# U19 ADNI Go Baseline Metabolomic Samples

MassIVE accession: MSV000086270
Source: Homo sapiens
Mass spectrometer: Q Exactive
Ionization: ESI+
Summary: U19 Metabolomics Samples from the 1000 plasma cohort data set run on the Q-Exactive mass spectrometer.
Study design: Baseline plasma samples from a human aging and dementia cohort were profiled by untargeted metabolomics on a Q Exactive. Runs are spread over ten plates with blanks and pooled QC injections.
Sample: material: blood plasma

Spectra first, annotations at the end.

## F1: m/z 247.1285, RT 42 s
70.0294: 30 [C3H4NO+];
74.0242: 20 [C2H4NO2+];
86.0968: 100 [C5H12N+];
87.1003: 8;
124.0870: 48;
132.1017: 39 [C6H14NO2+];
155.1175: 9 [C8H15N2O+ (loss of C2H4O4)];
201.1228: 83 [C9H17N2O3+ (loss of CH2O2)];
224.9273: 25;
247.1285: 20 [C10H19N2O5+ (precursor)]
## F2: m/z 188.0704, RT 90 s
72.0813: 8;
81.0705: 10;
118.0650: 8 [C8H8N+ (loss of C3H2O2)];
121.9661: 12;
144.0806: 26 [C10H10N+ (loss of CO2)];
146.0598: 100 [C9H8NO+ (loss of C2H2O)];
147.0634: 9;
164.9833: 9;
165.9623: 8;
188.0702: 35 [C11H10NO2+ (precursor)]
## F3: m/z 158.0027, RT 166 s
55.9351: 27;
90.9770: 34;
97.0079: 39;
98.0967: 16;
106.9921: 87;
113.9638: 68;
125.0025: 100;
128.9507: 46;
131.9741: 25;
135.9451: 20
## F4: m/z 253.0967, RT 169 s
180.0805: 100 [C13H10N+ (loss of C2H3NO2)];
181.0834: 15;
182.0962: 19 [C13H12N+ (loss of C2HNO2)];
183.0995: 3;
208.0754: 7 [C14H10NO+ (loss of CH3NO)];
210.0910: 73 [C14H12NO+ (loss of HNCO)];
211.0944: 12;
236.0700: 6 [C15H10NO2+ (loss of NH3)];
253.0966: 14 [C15H13N2O2+ (precursor)]
## F5: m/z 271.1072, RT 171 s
180.0805: 100 [C13H10N+ (loss of C2H5NO3)];
181.0835: 15;
182.0962: 19 [C13H12N+ (loss of C2H3NO3)];
208.0753: 8 [C14H10NO+ (loss of CH5NO2)];
210.0910: 76 [C14H12NO+ (loss of CH3NO2)];
211.0944: 16;
236.0703: 6 [C15H10NO2+ (loss of H2O + NH3)];
253.0967: 12 [C15H13N2O2+ (loss of H2O)];
254.0807: 70 [C15H12NO3+ (loss of NH3)];
255.0842: 15
## F6: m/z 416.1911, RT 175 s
90.9770: 5;
141.0182: 6 [C6H5O4+];
159.1166: 100 [C12H15+];
160.1201: 15;
199.1116: 6 [C14H15O+];
201.1271: 4 [C14H17O+];
227.1060: 4;
281.1164: 5;
363.1432: 20 [C19H23O7+ (loss of 2 H2O + NH3)];
364.1473: 7
## F7: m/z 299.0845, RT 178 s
164.9204: 10;
219.1375: 16;
241.0553: 55 [C14H11NOS+•];
254.0631: 35 [C15H12NOS+ (loss of CH3NO)];
255.0661: 8;
256.0788: 8 [C15H14NOS+ (loss of HNCO)];
282.0577: 24 [C16H12NO2S+ (loss of NH3)];
284.0610: 100 [C15H12N2O2S+•];
285.0643: 18;
299.0844: 82 [C16H15N2O2S+ (precursor)]
## F8: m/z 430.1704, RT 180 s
85.0289: 3;
90.9770: 4;
141.0180: 9 [C6H5O4+];
145.1010: 8 [C11H13+];
159.0286: 3;
173.0959: 12 [C12H13O+];
191.1064: 100 [C12H15O2+];
192.1097: 14;
219.1013: 17 [C13H15O3+];
395.1329: 6 [C19H23O9+ (loss of H2O + NH3)]
## F9: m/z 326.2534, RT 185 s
57.0343: 6 [C3H5O+];
59.0499: 100 [C3H7O+];
80.9484: 14;
82.9454: 6;
117.0910: 27 [C6H13O2+];
175.1328: 7 [C9H19O3+];
224.2763: 4;
309.2273: 11 [C15H33O6+ (loss of NH3)];
316.2260: 4;
320.7790: 4
## F10: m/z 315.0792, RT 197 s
149.0596: 3 [C9H9O2+];
193.0884: 46 [C14H11N+•];
194.0916: 10;
225.0780: 12 [C14H11NO2+•];
270.0577: 44 [C15H12NO2S+ (loss of CH3NO)];
271.0612: 8;
272.0734: 76 [C15H14NO2S+ (loss of HNCO)];
273.0768: 16;
298.0529: 5 [C16H12NO3S+ (loss of NH3)];
315.0790: 100 [C16H15N2O3S+ (precursor)]
## F11: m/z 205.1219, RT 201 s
91.0546: 5 [C7H7+];
107.0493: 32 [C7H7O+ (loss of C6H10O)];
117.0700: 16 [C9H9+ (loss of C4H8O2)];
119.0855: 9 [C9H11+ (loss of C4H6O2)];
159.1166: 61 [C12H15+ (loss of CH2O2)];
160.1199: 9;
163.0751: 100 [C10H11O2+ (loss of C3H6)];
164.0785: 12;
177.0907: 8 [C11H13O2+ (loss of C2H4)];
205.1220: 10 [C13H17O2+ (precursor)]
## F12: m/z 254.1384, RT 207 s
145.1010: 14 [C11H13+];
146.1043: 3;
163.0751: 29 [C10H11O2+ (loss of C3H9NO2)];
164.0787: 3;
173.0960: 9 [C12H13O+ (loss of CH7NO3)];
191.1064: 100 [C12H15O2+ (loss of CH5NO2)];
192.1097: 15;
219.1012: 95 [C13H15O3+ (loss of H2O + NH3)];
220.1046: 18;
254.1383: 48 [C13H20NO4+ (precursor)]
## F13: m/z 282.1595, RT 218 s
192.0805: 6 [C14H10N+ (loss of C3H10N2O)];
194.0962: 47 [C14H12N+ (loss of C3H8N2O)];
195.0996: 8;
237.1018: 100 [C15H13N2O+ (loss of C2H7N)];
238.1054: 18
## F14: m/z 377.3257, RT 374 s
80.9484: 7;
89.0601: 100;
90.9770: 22;
106.9510: 7;
107.0706: 7 [C4H11O3+];
133.0858: 45;
151.0965: 9 [C6H15O4+];
177.1123: 5;
195.1224: 51 [C8H19O5+];
196.1261: 7
## F15: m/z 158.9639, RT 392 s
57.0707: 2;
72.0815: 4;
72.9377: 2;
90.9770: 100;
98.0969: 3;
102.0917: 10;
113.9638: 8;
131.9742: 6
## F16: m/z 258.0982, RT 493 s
200.1057: 4 [C11H12N4+•];
201.0766: 7 [C10H9N4O+ (loss of C2H3NO)];
211.0972: 4;
212.1054: 17;
240.0876: 12 [C12H10N5O+ (loss of H2O)];
241.0955: 36 [C12H11N5O+•];
241.1074: 5;
242.0988: 7;
242.1400: 4;
258.0981: 100 [C12H12N5O2+ (precursor)]

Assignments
F1 (247.1285): C10H19N2O5+; most likely C10H18N2O5 as [M+H]+. No structure assigned.
Structure candidates for C10H18N2O5 [M+H]+, most likely first: beta-Aspartylleucine, CC(C)CC(NC(=O)CC(N)C(=O)O)C(=O)O 43%; Asp-Ile, CCC(C)C(NC(=O)C(N)CC(=O)O)C(=O)O 3%; other 54%
F2 (188.0704): The ion is C11H10NO2+. Confidence 0.99.
F3 (158.0027): No confident match or formula.
F4 (253.0967): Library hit: Carbamazepine-10,11-epoxide; C15H12N2O2; [M+H]+; NC(=O)N1c2ccccc2C2OC2c2ccccc21. Alternative with the same formula: 2-Hydroxycarbamazepine (NC(=O)N1c2ccccc2C=Cc2cc(O)ccc21).
F5 (271.1072): [M+H]+ of 10,11-Dihydro-10,11-dihydroxycarbamazepine (C15H14N2O3); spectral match. NC(=O)N1c2ccccc2C(O)C(O)c2ccccc21 Stereochemistry is not determined.
F6 (416.1911): C19H30NO9+; most likely C19H26O9 as [M+NH4]+. No structure assigned. Confidence 0.97.
F7 (299.0845): C16H15N2O2S+; most likely C16H14N2O2S as [M+H]+. No structure assigned.
Structure candidates for C16H14N2O2S [M+H]+, most likely first: 2-methylsulfinylbenzo[b][1]benzazepine-11-carboxamide, CS(=O)c1ccc2c(c1)N(C(N)=O)c1ccccc1C=C2 41%; 3-methylsulfinylbenzo[b][1]benzazepine-11-carboxamide, CS(=O)c1ccc2c(c1)C=Cc1ccccc1N2C(N)=O 9%; other 50%
F8 (430.1704): C19H28NO10+; most likely C19H24O10 as [M+NH4]+. No structure assigned. Confidence 0.97.
Structure candidates for C19H24O10 [M+NH4]+, most likely first: CC(Cc1ccc(C(C)C(=O)OC2OC(C(=O)O)C(O)C(O)C2O)cc1)C(=O)O 14%; CC(Cc1ccc(C(C)C(=O)O)cc1)C(=O)OC1OC(C(=O)O)C(O)C(O)C1O (in silico) 4%; other 82%
F9 (326.2534): The ion is C15H36NO6+. This ion alone may not settle the call.
F10 (315.0792): The ion is C16H15N2O3S+. Confidence 0.93.
F11 (205.1219): The ion is C13H17O2+. Likely class: Phenylpropanoic acids.
F12 (254.1384): Ibuprofen carboxy acid, CC(Cc1ccc(C(C)C(=O)O)cc1)C(=O)O; C13H16O4, [M+NH4]+. No standard was run.
Structure candidates for C13H16O4 [M+NH4]+, most likely first: Ibuprofen carboxy acid, CC(Cc1ccc(C(C)C(=O)O)cc1)C(=O)O 92%; other 8%
F13 (282.1595): C17H20N3O+; most likely C17H19N3O as [M+H]+. No structure assigned. Likely class: Benzazepines.
Structure candidates for C17H19N3O [M+H]+, most likely first: CN(C)C1Cc2ccccc2N(C(N)=O)c2ccccc21 (in silico) 14%; other 86%
F14 (377.3257): C21H45O5+; most likely C21H44O5 as [M+H]+. No structure assigned.
Structure candidates for C21H44O5 [M+H]+, most likely first: 2-[2-[2-(2-tridecoxyethoxy)ethoxy]ethoxy]ethanol, CCCCCCCCCCCCCOCCOCCOCCOCCO 46%; 2-[2-[2-[2-(11-methyldodecoxy)ethoxy]ethoxy]ethoxy]ethanol, CC(C)CCCCCCCCCCOCCOCCOCCOCCO 3%; other 51%
F15 (158.9639): Unknown.
F16 (258.0982): C12H12N5O2+; most likely C12H11N5O2 as [M+H]+. No structure assigned. Confidence 0.92.
